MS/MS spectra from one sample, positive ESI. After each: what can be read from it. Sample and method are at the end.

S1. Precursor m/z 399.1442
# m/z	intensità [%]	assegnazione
136.0614	100.0	C5H6N5+ protonated adenine
250.0934	95.9	C10H12N5O3+ (loss of C5H11NO2S)
97.0280	34.8	C5H5O2+
102.0546	13.3	C4H8NO2+
251.0961	9.7
137.0638	6.5
122.0710	6.4
298.0956	5.7	C11H16N5O3S+ (loss of C4H7NO2)
-> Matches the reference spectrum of S-adenosyl-L-methionine. Formula C15H22N6O5S, ion [M+H]+, structure C(C1OC(n2cnc3c(N)ncnc32)C(O)C1O)[S+](C)CCC(N)C(=O)[O-]. (Nucleosides, nucleotides, and analogues > 5-deoxyribonucleosides). Elutes at 14 s.

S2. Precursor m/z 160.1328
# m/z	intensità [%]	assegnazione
160.1332	100.0	precursor
101.0597	53.9	C5H9O2+ (loss of C3H9N)
83.0491	35.5	C5H7O+ (loss of C3H11NO)
86.0958	29.2	C5H12N+ (loss of C3H6O2)
158.1167	13.0
84.0805	11.9	C5H10N+ (loss of C3H8O2)
100.0765	6.3
84.0507	4.6
70.0637	2.9
59.0505	2.8
84.9597	2.5
140.1060	2.5
102.0627	2.2
60.0842	2.2
-> The ion is C8H18NO2+. Confidence 1.00. Elutes at 16 s.

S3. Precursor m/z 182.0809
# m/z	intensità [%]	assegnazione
91.0542	100.0	C7H7+ benzyl/tropylium
136.0752	59.2	C8H10NO+ tyrosine immonium
119.0487	58.4	C8H7O+ (loss of CH5NO2)
123.0435	40.1	C7H7O2+ (loss of C2H5NO)
95.0491	38.6	C6H7O+ (loss of C3H5NO2)
107.0488	14.4	C7H7O+ hydroxybenzyl
118.0649	6.6	C8H8N+ (loss of CH2O2 + H2O)
147.0438	5.7	C9H7O2+ (loss of H2O + NH3)
137.0786	5.2
103.0537	4.7	C8H7+ (loss of CH5NO3)
92.0579	4.7
120.0517	4.6
109.0643	4.3	C7H9O+ (loss of C2H3NO2)
-> [M+H]+ of Tyrosine (C9H11NO3); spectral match. NC(Cc1ccc(O)cc1)C(=O)O. Belongs to Organic acids and derivatives / Carboxylic acids and derivatives. Elutes at 20 s.

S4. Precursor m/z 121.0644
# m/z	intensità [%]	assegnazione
77.0380	100.0	C6H5+ (loss of C2H4O)
91.0540	81.0	C7H7+ (loss of CH2O)
103.0535	65.4	C8H7+ (loss of H2O)
94.0412	23.8	C6H6O+•
102.0464	20.8	C8H6+•
95.0487	19.8	C6H7O+ (loss of C2H2)
105.0443	16.2
78.0389	13.3
81.0330	10.8	C5H5O+ (loss of C3H4)
121.0626	10.2
65.0382	8.8	C5H5+ (loss of C3H4O)
104.0568	6.8
92.0575	6.7
96.0511	6.7
-> The ion is C8H9O+. Possibly formed in the source. Confidence 1.00. Elutes at 21 s.

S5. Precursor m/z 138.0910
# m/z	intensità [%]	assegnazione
103.0539	100.0	C8H7+ (loss of H2O + NH3)
121.0645	53.3	C8H9O+ (loss of NH3)
91.0540	53.1	C7H7+ (loss of CH5NO)
77.0386	36.9	C6H5+ (loss of C2H7NO)
119.0347	17.7
93.0698	15.8	C7H9+ (loss of CH3NO)
110.0344	15.4
105.0443	10.3
95.0492	9.8	C6H7O+ (loss of C2H5N)
104.0574	9.3
81.0327	7.4
94.0396	7.2
102.0457	6.0
78.0443	5.2
-> [M+H]+ of C8H11NO. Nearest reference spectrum Tyramine, Oc1ccc(CCN)cc1; the fit is partial, so an isomer is as likely. (Benzene and substituted derivatives). Elutes at 23 s.

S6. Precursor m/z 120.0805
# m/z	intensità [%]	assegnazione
103.0541	100.0	C8H7+ (loss of NH3)
91.0540	52.9	C7H7+ (loss of CH3N)
77.0386	35.8	C6H5+ (loss of C2H5N)
120.0806	21.4	precursor
104.0570	14.3
102.0464	14.3	C8H6+•
118.0644	11.1
95.0488	9.3
105.0441	9.2
81.0336	6.7
92.0584	5.9
78.0434	4.8
-> The ion is C8H10N+. Confidence 1.00. Elutes at 32 s.

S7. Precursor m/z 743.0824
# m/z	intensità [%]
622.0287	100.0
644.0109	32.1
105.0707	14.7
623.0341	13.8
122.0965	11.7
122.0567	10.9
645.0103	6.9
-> No annotation. Elutes at 43 s.

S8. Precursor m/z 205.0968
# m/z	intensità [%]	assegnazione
118.0646	100.0	C8H8N+ (loss of C3H5NO2)
146.0596	74.5	C9H8NO+ (loss of C2H5NO)
143.0729	42.0	C10H9N+•
132.0797	33.3	C9H10N+ (loss of C2H3NO2)
144.0801	29.2	C10H10N+ (loss of CH3NO2)
142.0646	26.4	C10H8N+ (loss of CH5NO2)
115.0534	21.4	C9H7+ (loss of C2H6N2O2)
159.0918	20.7	C10H11N2+ tryptophan immonium
130.0650	16.5	C9H8N+ indolylmethyl (quinolinium)
170.0587	15.3	C11H8NO+ (loss of H2O + NH3)
91.0539	13.3	C7H7+ (loss of C4H6N2O2)
117.0571	12.0	C8H7N+•
188.0701	9.0	C11H10NO2+ (loss of NH3)
119.0684	8.0
-> Level 2: Tryptophan | C11H12N2O2 | [M+H]+ | NC(Cc1c[nH]c2ccccc12)C(=O)O. Belongs to Indoles and derivatives. Elutes at 79 s.

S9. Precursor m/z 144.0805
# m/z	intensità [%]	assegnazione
144.0800	100.0	precursor
115.0539	86.9	C9H7+ (loss of CH3N)
117.0587	51.4
91.0546	31.4	C7H7+ (loss of C3H3N)
142.0650	25.0
116.0594	19.2
127.0542	15.6	C10H7+ (loss of NH3)
128.0503	14.6
118.0617	10.3
103.0539	9.8	C8H7+ (loss of C2H3N)
89.0387	7.1	C7H5+ (loss of C3H5N)
90.0462	6.0
126.0473	4.3
77.0386	3.8	C6H5+ (loss of C4H5N)
-> The ion is C10H10N+. Class: Indoles and derivatives. Confidence 1.00. Elutes at 100 s.

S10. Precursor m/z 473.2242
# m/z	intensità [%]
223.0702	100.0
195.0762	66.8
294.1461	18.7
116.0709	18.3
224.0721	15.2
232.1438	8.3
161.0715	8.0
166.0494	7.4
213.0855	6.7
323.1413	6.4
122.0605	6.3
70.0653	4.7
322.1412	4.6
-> Not annotated. Elutes at 102 s.

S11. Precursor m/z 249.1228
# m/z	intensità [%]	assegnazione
144.0801	100.0	C10H10N+ (loss of C3H7NO3)
168.0803	78.6	C12H10N+ (loss of CH7NO3)
172.0751	68.3	C11H10NO+ (loss of C2H7NO2)
158.0957	53.5	C11H12N+ (loss of C2H5NO3)
196.0746	40.5	C13H10NO+ (loss of 2 H2O + NH3)
214.0872	30.3
154.0651	27.9	C11H8N+ (loss of C2H9NO3)
143.0722	23.7	C10H9N+•
167.0706	18.7	C9H11O3+ (loss of C4H6N2)
157.0894	13.8
159.0973	13.1
232.0942	13.0
156.0801	12.8	C11H10N+ (loss of C2H7NO3)
130.0638	12.0	C9H8N+ (loss of C4H9NO3)
-> C13H17N2O3+; most likely C13H16N2O3 as [M+H]+. No structure assigned. Confidence 0.81. Elutes at 104 s.
Chance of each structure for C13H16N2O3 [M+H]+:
- 2-amino-3-[2-(2-hydroxyethyl)-1H-indol-3-yl]propanoic acid, NC(Cc1c(CCO)[nH]c2ccccc12)C(=O)O: 0.26
- NC(CC12COCC1Nc1ccccc12)C(=O)O: 0.06
- NC(CC12CCOC1Nc1ccccc12)C(=O)O: 0.04
- NC(CC12OCCC1Nc1ccccc12)C(=O)O: 0.04
- something else: 0.60

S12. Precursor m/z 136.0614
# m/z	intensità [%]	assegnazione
119.0350	100.0	C5H3N4+ (loss of NH3)
136.0616	60.0	precursor
92.0240	20.5	C4H2N3+ (loss of CH4N2)
120.0369	8.1
109.0504	7.0	C4H5N4+ (loss of HCN)
94.0400	5.8	C4H4N3+ (loss of CH2N2)
-> Neutral formula C5H5N5 ([M+H]+); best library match Adenine, SMILES c1nc2c(N)ncnc2[nH]1. (Organoheterocyclic compounds > Imidazopyrimidines). Elutes at 110 s.

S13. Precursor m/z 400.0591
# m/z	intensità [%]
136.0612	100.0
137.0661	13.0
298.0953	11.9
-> No confident match or formula. Elutes at 111 s.

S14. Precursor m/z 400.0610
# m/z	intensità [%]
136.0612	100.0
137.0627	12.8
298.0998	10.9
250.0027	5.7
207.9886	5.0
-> Not annotated. Elutes at 116 s.

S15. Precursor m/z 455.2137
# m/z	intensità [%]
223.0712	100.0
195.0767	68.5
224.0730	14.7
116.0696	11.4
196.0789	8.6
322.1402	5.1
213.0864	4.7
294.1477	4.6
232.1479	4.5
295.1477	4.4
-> Not annotated. Elutes at 130 s.

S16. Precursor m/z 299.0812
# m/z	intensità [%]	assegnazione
137.0457	100.0	C5H5N4O+ (loss of C6H10O3S)
136.0620	86.5	C7H8N2O+•
145.0315	58.1	C6H9O2S+ (loss of C5H6N4O2)
75.0262	42.1	C3H7S+
163.0414	34.2	C6H11O3S+ (loss of C5H4N4O)
97.0282	21.2	C5H5O2+
221.0136	7.7
138.0482	6.3
119.0357	5.6	C5H3N4+ (loss of C6H12O4S)
147.0253	5.6	C9H7S+ (loss of C2H8N4O4)
115.0404	5.4
61.0137	5.3
103.0188	5.0
146.0355	4.1
-> [M+H]+ of C11H14N4O4S: 5'-Methylthioinosine, CSCC1OC(n2cnc3c(=O)[nH]cnc32)C(O)C1O, or an isomer much like it. Class: 5'-deoxyribonucleosides. Confidence 0.90. Elutes at 130 s.
Chance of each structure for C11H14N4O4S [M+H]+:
- 5'-Methylthioinosine, CSCC1OC(n2cnc3c(=O)[nH]cnc32)C(O)C1O: 0.43
- something else: 0.57

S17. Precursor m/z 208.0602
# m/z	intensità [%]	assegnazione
162.0546	100.0	C9H8NO2+ (loss of CH2O2)
144.0445	34.5	C9H6NO+ (loss of CH2O2 + H2O)
116.0481	14.9
134.0575	11.6
105.0651	7.6
158.0598	6.4
147.1155	5.8
174.0922	5.5
-> C10H10NO4+; most likely C10H9NO4 as [M+H]+. No structure assigned. Class: Indoles and derivatives. Confidence 0.97. Elutes at 138 s.
Chance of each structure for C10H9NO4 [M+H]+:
- 2-(7-hydroxy-2-oxo-1,3-dihydroindol-3-yl)acetic acid, O=C(O)CC1C(=O)Nc2c(O)cccc21: 0.14
- 2-(6-hydroxy-2-oxo-1,3-dihydroindol-3-yl)acetic acid, O=C(O)CC1C(=O)Nc2cc(O)ccc21: 0.05
- 2-(5-hydroxy-2-oxo-1,3-dihydroindol-3-yl)acetic acid, O=C(O)CC1C(=O)Nc2ccc(O)cc21 (in silico): 0.03
- something else: 0.78

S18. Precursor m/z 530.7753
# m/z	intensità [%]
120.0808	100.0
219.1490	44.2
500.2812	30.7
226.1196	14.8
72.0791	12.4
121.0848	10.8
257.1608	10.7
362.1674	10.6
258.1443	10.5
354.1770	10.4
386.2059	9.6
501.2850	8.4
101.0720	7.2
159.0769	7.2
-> Not annotated. Elutes at 149 s.

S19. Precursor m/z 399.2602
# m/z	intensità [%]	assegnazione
187.1077	100.0	C8H15N2O3+
185.1643	19.1	C10H21N2O+
86.0972	17.7	C5H12N+
72.0816	13.7
70.0648	10.4	C4H8N+
120.0811	8.6	C8H10N+
136.0761	8.3	C8H10NO+
188.1087	6.7
115.9579	5.4
172.1014	4.8
193.0837	4.4
133.9713	4.3
132.0849	4.3
171.1006	4.3	C9H15O3+
-> C19H35N4O5+; most likely C19H34N4O5 as [M+H]+. No structure assigned. Class: Polypeptides. Confidence 0.95. Elutes at 150 s.
Chance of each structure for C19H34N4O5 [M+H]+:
- CC(C)CC(N)C(=O)NC(C(=O)N1CCCC1C(=O)NC(C)C(=O)O)C(C)C (in silico): 0.06
- CCC(C)C(N)C(=O)NC(C(=O)N1CCCC1C(=O)NC(C)C(=O)O)C(C)C (in silico): 0.04
- CCC(C)C(NC(=O)C(N)C(C)C)C(=O)N1CCCC1C(=O)NC(C)C(=O)O (in silico): 0.04
- something else: 0.86

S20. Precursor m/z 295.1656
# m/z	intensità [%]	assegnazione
136.0754	100.0	C8H10NO+ (loss of C7H13NO3)
119.0495	23.8	C8H7O+ (loss of C7H16N2O3)
91.0534	14.5	C7H7+
183.1125	7.3
137.0774	6.8
84.0808	5.8
86.0956	5.0	C5H12N+
-> Level 3: C15H22N2O4 | [M+H]+ | H-Tyr-Leu-OH or isomer | CC(C)CC(NC(=O)C(N)Cc1ccc(O)cc1)C(=O)O The isomer H-Tyr-Ile-OH (CCC(C)C(NC(=O)C(N)Cc1ccc(O)cc1)C(=O)O) fits about as well. Belongs to Organic acids and derivatives > Carboxylic acids and derivatives. Elutes at 153 s.

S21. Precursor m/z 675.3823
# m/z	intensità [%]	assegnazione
675.3832	100.0	precursor
414.2715	70.8
169.0970	42.0	C8H13N2O2+
246.1820	22.3
268.1656	21.9	C13H22N3O3+
234.1223	21.0	C12H16N3O2+
262.1214	17.0	C18H16NO+
415.2732	14.4
430.2051	12.1
359.1741	10.6	C23H23N2O2+
240.1689	10.5	C10H20N6O+•
129.1010	10.0	C6H13N2O+
240.0986	8.7	C11H10N7+
561.3347	8.3	C23H45N8O8+ (loss of C9H6)
-> C32H51N8O8+; most likely C32H50N8O8 as [M+H]+. No structure assigned. Class: Carboxylic acids and derivatives. Confidence 0.95. Elutes at 176 s.
Chance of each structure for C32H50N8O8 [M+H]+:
- CC(NC(=O)C1CCCN1C(=O)C(Cc1ccccc1)NC(=O)C(N)CC(N)=O)C(=O)NC(C(=O)NC(CCCCN)C(=O)O)C(C)C (in silico): 0.22
- something else: 0.78

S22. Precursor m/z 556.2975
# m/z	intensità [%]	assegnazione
213.1228	100.0	C10H17N2O3+
227.1025	19.1	C10H15N2O4+
209.0922	18.3	C10H13N2O3+
120.0804	13.8	C8H10N+
214.1267	12.0
191.1183	9.7	C11H15N2O+
116.0703	8.8	C5H10NO2+
245.1142	8.6
155.0822	7.8
70.0648	7.8	C4H8N+
242.1479	6.5
326.1711	6.0	C15H24N3O5+
443.7354	5.9
173.0928	5.3
-> C25H42N5O9+; most likely C25H41N5O9 as [M+H]+. No structure assigned. Confidence 0.93. Elutes at 176 s.
Chance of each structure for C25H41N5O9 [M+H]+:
- CC(=O)NC(C(=O)NC(C(=O)NC(C(=O)N1CCCC1C(=O)N1CCCC1C(=O)O)C(C)C)C(C)O)C(C)O (in silico): 0.21
- something else: 0.79

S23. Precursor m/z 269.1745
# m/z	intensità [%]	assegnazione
133.1007	100.0	C10H13+ (loss of C5H12O4)
179.1064	70.9	C11H15O2+ (loss of C4H10O2)
105.0695	67.0	C8H9+ (loss of C7H16O4)
107.0850	62.7	C8H11+ (loss of C7H14O4)
173.1315	58.8	C13H17+ (loss of C2H8O4)
147.1169	56.5	C11H15+ (loss of C4H10O4)
135.0797	55.0	C9H11O+ (loss of C6H14O3)
95.0852	54.5	C7H11+ (loss of C8H14O4)
145.1006	50.0	C11H13+ (loss of C4H12O4)
93.0700	44.8	C7H9+ (loss of C8H16O4)
121.1010	44.5	C9H13+ (loss of C6H12O4)
109.1012	42.0	C8H13+ (loss of C7H12O4)
187.1477	36.9	C14H19+ (loss of CH6O4)
119.0846	36.7	C9H11+ (loss of C6H14O4)
-> Level 3: related to the [M+H]+ ion of artemisinin, CC1CCC2C(C)C(=O)OC3OC4(C)CCC1C32OO4, with +H2 -O (-13.9793 Da). So [M+H]+ of C15H24O4. Suggests a carbonyl reduced to CH2. The link is tentative. Elutes at 177 s.

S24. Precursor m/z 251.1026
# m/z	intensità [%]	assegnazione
146.0597	100.0	C9H8NO+ (loss of C3H7NO3)
174.0548	30.4	C10H8NO2+ (loss of C2H7NO2)
120.0437	17.9	C7H6NO+ (loss of C5H9NO3)
94.0652	12.5	C6H8N+ (loss of C6H7NO4)
132.0432	12.1	C8H6NO+ (loss of C4H9NO3)
136.0749	9.1	C8H10NO+ (loss of C4H5NO3)
147.0627	9.0
118.0656	6.6
88.0397	5.5	C3H6NO2+ (loss of C9H9NO2)
192.0653	5.5	C10H10NO3+ (loss of C2H5NO)
99.0071	4.7	C4H3O3+ (loss of C8H12N2O)
150.0549	4.3	C8H8NO2+ (loss of C4H7NO2)
104.0497	4.1	C7H6N+ (loss of C5H9NO4)
-> [M+H]+ of C12H14N2O4; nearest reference CC(=O)NC(CC(=O)c1ccccc1N)C(=O)O, or a close isomer. Elutes at 181 s.

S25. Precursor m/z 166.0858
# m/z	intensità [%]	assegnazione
120.0798	100.0	C8H10N+ phenylalanine immonium
103.0540	72.5	C8H7+ (loss of CH5NO2)
84.9594	10.2
93.0680	7.5
79.0546	7.3	C6H7+ (loss of C3H5NO2)
71.9509	5.6
104.0518	5.4
102.9711	5.2
107.0498	4.8	C7H7O+ (loss of C2H5NO)
-> Neutral formula C9H11NO2 ([M+H]+); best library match Phenylalanine, SMILES C(c1ccccc1)C(N)C(=O)O. (Carboxylic acids and derivatives). Elutes at 192 s.

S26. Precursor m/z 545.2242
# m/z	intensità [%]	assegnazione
136.0745	100.0	C8H10NO+
86.0963	26.4	C5H12N+
129.1010	21.7	C6H13N2O+
189.0862	14.7	C7H13N2O4+
137.0789	14.3
173.0924	12.8	C7H13N2O3+
116.0695	10.7	C5H10NO2+
166.0851	10.7	C9H12NO2+
173.1279	8.9	C8H17N2O2+
171.0742	8.9
223.1062	8.7	C11H15N2O3+
199.0690	7.8
217.0827	7.5
181.0655	7.4
-> C26H33N4O9+; most likely C26H32N4O9 as [M+H]+. No structure assigned. Class: Polypeptides. Confidence 0.92. Elutes at 194 s.
Chance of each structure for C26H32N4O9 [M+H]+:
- NC(CCC(=O)O)C(=O)NC(CO)C(=O)NC(Cc1ccc(O)cc1)C(=O)NC(Cc1ccccc1)C(=O)O (in silico): 0.21
- something else: 0.79

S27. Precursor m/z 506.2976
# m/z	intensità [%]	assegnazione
276.1336	100.0	C14H18N3O3+
277.1187	61.8	C14H17N2O4+
185.1642	50.1	C10H21N2O+
166.0860	45.9	C9H12NO2+
231.1122	39.0	C13H15N2O2+
86.0967	27.0	C5H12N+
120.0807	25.1	C8H10N+
101.0709	24.0	C4H9N2O+
294.1450	19.8	C14H20N3O4+
213.1588	16.8	C11H21N2O2+
228.1338	14.4	C10H18N3O3+
278.1206	12.2
84.0445	9.2	C4H6NO+
117.1022	7.9	C5H13N2O+
-> C25H40N5O6+; most likely C25H39N5O6 as [M+H]+. No structure assigned. Class: Polypeptides. Confidence 0.97. Elutes at 201 s.
Chance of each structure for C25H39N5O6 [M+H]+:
- CCC(C)C(N)C(=O)NC(C(=O)NC(CCC(N)=O)C(=O)NC(Cc1ccccc1)C(=O)O)C(C)C (in silico): 0.20
- something else: 0.80

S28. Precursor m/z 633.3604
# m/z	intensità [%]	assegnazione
197.1280	100.0	C10H17N2O2+
169.1330	98.1	C9H17N2O+
318.1448	46.0	C16H20N3O4+
413.2744	44.2	C20H37N4O5+
296.1961	39.1	C15H26N3O3+
193.0980	28.7
217.1541	19.4	C10H21N2O3+
70.0650	18.8	C4H8N+
221.0934	17.8	C14H11N3+•
417.2121	17.4	C21H29N4O5+
136.0758	16.8	C8H10NO+
516.2764	16.4
488.2833	15.5	C22H40N4O8+•
170.1358	12.0
-> C31H49N6O8+; most likely C31H48N6O8 as [M+H]+. No structure assigned. Class: Polypeptides. Confidence 0.91. Elutes at 211 s.
Chance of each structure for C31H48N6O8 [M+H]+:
- CC(C)C(NC(=O)C(NC(=O)C(NC(=O)C1CCCN1C(=O)C(Cc1ccc(O)cc1)NC(=O)CN)C(C)C)C(C)C)C(=O)O (in silico): 0.22
- something else: 0.78

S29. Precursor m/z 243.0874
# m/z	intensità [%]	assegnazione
172.0866	100.0	C10H10N3+ (loss of C2HNO2)
198.0659	78.2	C11H8N3O+ (loss of CH3NO)
243.0875	40.5	precursor
216.0764	34.0	C11H10N3O2+ (loss of HCN)
170.0709	24.5	C10H8N3+ (loss of C2H3NO2)
145.0757	19.2	C9H9N2+ (loss of C3H2N2O2)
199.0685	9.2
130.0650	8.8	C9H8N+ (loss of C3H3N3O2)
200.0814	8.1	C11H10N3O+ (loss of HNCO)
173.0899	8.1
118.0649	5.1	C8H8N+ (loss of C4H3N3O2)
103.0538	5.0	C8H7+ (loss of C4H4N4O2)
157.0643	4.2
-> [M+H]+ of lumichrome (C12H10N4O2); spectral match. Cc1cc2nc3[nH]c(=O)[nH]c(=O)c3nc2cc1C. Compound class: Organoheterocyclic compounds > Pteridines and derivatives. Elutes at 219 s.

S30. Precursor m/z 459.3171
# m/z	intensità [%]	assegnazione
199.1796	100.0	C11H23N2O+
233.1488	68.0	C10H21N2O4+
86.0959	63.4	C5H12N+
227.1743	31.3	C12H23N2O2+
187.1432	25.3	C9H19N2O2+
132.1015	23.6	C6H14NO2+
215.1386	18.8	C10H19N2O3+
328.2231	18.5	C16H30N3O4+ (loss of C6H13NO2)
200.1828	12.0
234.1523	8.8
197.1274	7.1	C10H17N2O2+
74.0600	7.0	C3H8NO+
243.1344	6.4
169.1344	4.7
-> C22H43N4O6+; most likely C22H42N4O6 as [M+H]+. No structure assigned. Class: Polypeptides. Confidence 0.99. Elutes at 221 s.

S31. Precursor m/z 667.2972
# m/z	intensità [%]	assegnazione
337.1187	100.0	C19H17N2O4+
338.1244	56.9	C19H18N2O4+•
478.1981	47.8
510.2224	43.0	C27H32N3O7+ (loss of C7H11NO3)
452.2174	29.4	C25H30N3O5+
369.1436	29.1	C20H21N2O5+
479.1989	18.8
339.1306	18.6
371.1591	13.9	C20H23N2O5+
370.1524	13.0	C20H22N2O5+•
511.2232	13.0
635.2692	11.8	C33H39N4O9+ (loss of CH4O)
166.0864	8.9	C9H12NO2+
311.1391	8.9	C18H19N2O3+
-> C34H43N4O10+; most likely C34H42N4O10 as [M+H]+. No structure assigned. Class: Tetrapyrroles and derivatives. Confidence 0.95. Elutes at 222 s.
Chance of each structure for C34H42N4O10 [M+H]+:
- COC(=O)C1C(=O)c2c([nH]c(CC3NC(=O)C(C)=C3CCO)c2C)C1c1[nH]c(CC2NC(=O)C(C(O)CO)=C2C)c(C)c1CCC(=O)O (in silico): 0.16
- something else: 0.84

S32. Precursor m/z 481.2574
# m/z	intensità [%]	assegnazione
356.2435	100.0	C19H34NO5+ (loss of C2H7NO3S)
481.2570	88.2	precursor
126.0215	47.9	C2H8NO3S+
85.0284	39.9	C4H5O2+
231.1595	26.2
302.1421	23.4	C14H24NO4S+ (loss of C7H17NO4)
357.2469	21.8
149.1320	19.3	C11H17+
269.1742	18.6	C15H25O4+
167.1430	17.7	C11H19O+
144.1010	17.6	C7H14NO2+
213.1488	17.1	C12H21O3+
320.1518	14.1	C14H26NO5S+ (loss of C7H15NO3)
355.2583	14.1	C19H35N2O4+ (loss of C2H6O4S)
-> C21H41N2O8S+; most likely C21H40N2O8S as [M+H]+. No structure assigned. Class: Fatty Acyls. Confidence 0.96. Elutes at 223 s.
Chance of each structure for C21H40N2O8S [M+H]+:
- C[N+](C)(C)CC(CC(=O)[O-])OC(=O)CCCCCCCCCCC(=O)NCCS(=O)(=O)O (in silico): 0.22
- something else: 0.78

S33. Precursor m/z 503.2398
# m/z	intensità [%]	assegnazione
148.0038	100.0	C2H7NNaO3S+
503.2397	30.6	precursor
444.1636	23.2	C18H31NNaO8S+ (loss of C3H9N)
319.1516	14.2
342.1339	13.8	C14H25NNaO5S+ (loss of C7H15NO3)
234.1476	13.7	C14H20NO2+
374.1589	13.0	C15H29NNaO6S+ (loss of C6H11NO2)
318.1678	10.0
445.1680	9.1
144.1010	5.1	C7H14NO2+
150.0008	5.0
171.1134	5.0
320.1533	4.9
375.1631	4.9
-> C21H40N2NaO8S+; most likely C21H40N2O8S as [M+Na]+. No structure assigned. Class: Fatty Acyls. Confidence 0.93. Elutes at 223 s.
Chance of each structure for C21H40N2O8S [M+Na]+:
- C[N+](C)(C)CC(CC(=O)[O-])OC(=O)CCCCCCCCCCC(=O)NCCS(=O)(=O)O (in silico): 0.22
- something else: 0.78

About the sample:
Sample origin: Acinonyx jubatus
Acquired on: maXis
Study design: Fecal metabolomics of captive cheetahs during a diet change between meat diets, studied in relation to liver disease (necrosis). Feed, water and blank samples are included as controls. Samples were collected before, during and after the diet transition.
Sample: health: unhealthy; treatment: original diet (Special Beef); material: feces; method: C18 positive ESI maXis
Title: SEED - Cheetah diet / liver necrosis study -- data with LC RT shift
Tags: cheetah, liver, diet, food, fecal, retention time shift
Accession: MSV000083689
